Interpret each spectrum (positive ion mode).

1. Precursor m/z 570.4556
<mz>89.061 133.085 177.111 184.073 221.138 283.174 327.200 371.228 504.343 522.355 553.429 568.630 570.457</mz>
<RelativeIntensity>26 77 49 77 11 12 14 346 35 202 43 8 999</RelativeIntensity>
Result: C29H64NO9+; most likely C29H60O9 as [M+NH4]+. No structure assigned. Estimated probability 0.91. Elutes at 115 s.
Possible structures for C29H60O9 [M+NH4]+ (probability): CCCCCCCCCCCC(C)OCCOCCOCCOCCOCCOCCOCCOCCO, p=0.23; CCCCCCCCCCCCCOCCOCCOCCOCCOCCOCCOCCOCCO, p=0.06; CCCCCCC(CCCCCC)OCCOCCOCCOCCOCCOCCOCCOCCO (in silico), p=0.03; none of these, p=0.68

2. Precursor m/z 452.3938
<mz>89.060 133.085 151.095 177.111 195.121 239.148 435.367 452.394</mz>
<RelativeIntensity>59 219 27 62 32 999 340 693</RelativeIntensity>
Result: C24H54NO6+; most likely C24H50O6 as [M+NH4]+. No structure assigned. Class: Organooxygen compounds. Estimated probability 0.98. Elutes at 156 s.
Possible structures for C24H50O6 [M+NH4]+ (probability): CCCCCCCCCCCCCCOCCOCCOCCOCCOCCO, p=0.43; CCCCCCCCCCCCC(C)OCCOCCOCCOCCOCCO (in silico), p=0.05; none of these, p=0.52

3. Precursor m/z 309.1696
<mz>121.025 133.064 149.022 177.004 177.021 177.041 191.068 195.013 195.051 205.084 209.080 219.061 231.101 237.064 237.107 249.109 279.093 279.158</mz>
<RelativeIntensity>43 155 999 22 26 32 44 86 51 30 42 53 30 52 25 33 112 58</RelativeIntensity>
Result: C17H25O5+; most likely C17H24O5 as [M+H]+. No structure assigned. Class: Benzene and substituted derivatives. Estimated probability 0.92. Elutes at 76 s.

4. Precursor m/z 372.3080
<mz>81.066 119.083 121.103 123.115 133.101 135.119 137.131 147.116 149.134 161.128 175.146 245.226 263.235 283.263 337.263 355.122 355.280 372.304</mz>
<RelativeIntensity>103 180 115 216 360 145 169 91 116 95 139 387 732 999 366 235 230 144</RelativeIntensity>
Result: Ion formula C19H43NNaO4+; adduct and structure open. This ion alone may not settle the call. Estimated probability 0.97. Elutes at 140 s.

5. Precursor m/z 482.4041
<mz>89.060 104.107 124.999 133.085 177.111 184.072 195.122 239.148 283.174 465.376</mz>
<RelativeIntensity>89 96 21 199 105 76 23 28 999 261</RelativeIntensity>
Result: C25H56NO7+; most likely C25H52O7 as [M+NH4]+. No structure assigned. Estimated probability 0.94. Elutes at 120 s.
Possible structures for C25H52O7 [M+NH4]+ (probability): CCCCCCCCCCCCCOCCOCCOCCOCCOCCOCCO, p=0.22; CCCCCCCCCCCC(C)OCCOCCOCCOCCOCCOCCO (in silico), p=0.10; none of these, p=0.68

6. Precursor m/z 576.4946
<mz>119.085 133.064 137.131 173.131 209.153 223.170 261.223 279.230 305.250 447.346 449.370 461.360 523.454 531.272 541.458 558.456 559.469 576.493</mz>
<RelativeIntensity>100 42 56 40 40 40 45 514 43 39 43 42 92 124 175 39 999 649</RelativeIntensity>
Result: C36H66NO4+; most likely C36H62O4 as [M+NH4]+. No structure assigned. Estimated probability 0.94. Elutes at 227 s.

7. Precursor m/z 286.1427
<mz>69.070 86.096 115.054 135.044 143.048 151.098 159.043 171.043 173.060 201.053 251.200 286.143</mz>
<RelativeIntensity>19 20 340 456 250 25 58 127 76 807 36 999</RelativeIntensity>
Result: Piperine, C17H19NO3, [M+H]+, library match (level 2). SMILES O=C(C=CC=Cc1ccc2c(c1)OCO2)N1CCCCC1. Elutes at 37 s.

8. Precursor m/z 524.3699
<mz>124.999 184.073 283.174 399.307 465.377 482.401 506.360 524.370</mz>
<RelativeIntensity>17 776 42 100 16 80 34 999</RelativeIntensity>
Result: Ion formula C26H55NO7P+; adduct and structure open. Estimated probability 1.00. Elutes at 133 s.

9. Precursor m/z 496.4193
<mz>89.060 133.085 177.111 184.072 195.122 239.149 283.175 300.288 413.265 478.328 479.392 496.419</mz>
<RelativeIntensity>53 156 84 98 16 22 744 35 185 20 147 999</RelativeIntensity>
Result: C26H58NO7+; most likely C26H54O7 as [M+NH4]+. No structure assigned. Estimated probability 0.95. Elutes at 146 s.
Possible structures for C26H54O7 [M+NH4]+ (probability): 3,6,9,12,15,18-Hexaoxadotriacontan-1-ol, CCCCCCCCCCCCCCOCCOCCOCCOCCOCCOCCO, p=0.48; CCCCCCCCCCCCC(C)OCCOCCOCCOCCOCCOCCO (in silico), p=0.05; none of these, p=0.47

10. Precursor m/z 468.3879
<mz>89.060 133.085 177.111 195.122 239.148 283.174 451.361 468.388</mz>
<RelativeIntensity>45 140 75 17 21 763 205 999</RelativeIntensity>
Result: C24H54NO7+; most likely C24H50O7 as [M+NH4]+. No structure assigned. Class: Organooxygen compounds. Estimated probability 0.98. Elutes at 102 s.
Possible structures for C24H50O7 [M+NH4]+ (probability): Hexaethylene glycol monododecyl ether, CCCCCCCCCCCCOCCOCCOCCOCCOCCOCCO, p=0.45; CCCCCCCCCCC(C)OCCOCCOCCOCCOCCOCCO (in silico), p=0.04; CCCCCCCC(CCCC)OCCOCCOCCOCCOCCOCCO, p=0.03; none of these, p=0.48

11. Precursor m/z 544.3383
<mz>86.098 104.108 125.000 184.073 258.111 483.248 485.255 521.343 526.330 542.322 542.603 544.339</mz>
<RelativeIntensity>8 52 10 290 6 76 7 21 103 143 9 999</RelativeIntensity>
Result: LPC 20:4, C28H50NO7P, [M+H]+; lysophosphatidylcholine by its class-specific fragments. Elutes at 80 s.

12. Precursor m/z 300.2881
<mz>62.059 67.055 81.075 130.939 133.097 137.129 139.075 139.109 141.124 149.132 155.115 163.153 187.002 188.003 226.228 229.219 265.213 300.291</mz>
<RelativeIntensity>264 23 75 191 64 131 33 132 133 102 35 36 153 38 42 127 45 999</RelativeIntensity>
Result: [M+H]+ of NAE 16:0, C18H37NO2 (rule-based lipid annotation). Elutes at 145 s.

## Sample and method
Run type: pooled QC
Data set: Metabolomics Workbench ST000668 - GNPS - Diet manipulation on the lipidome
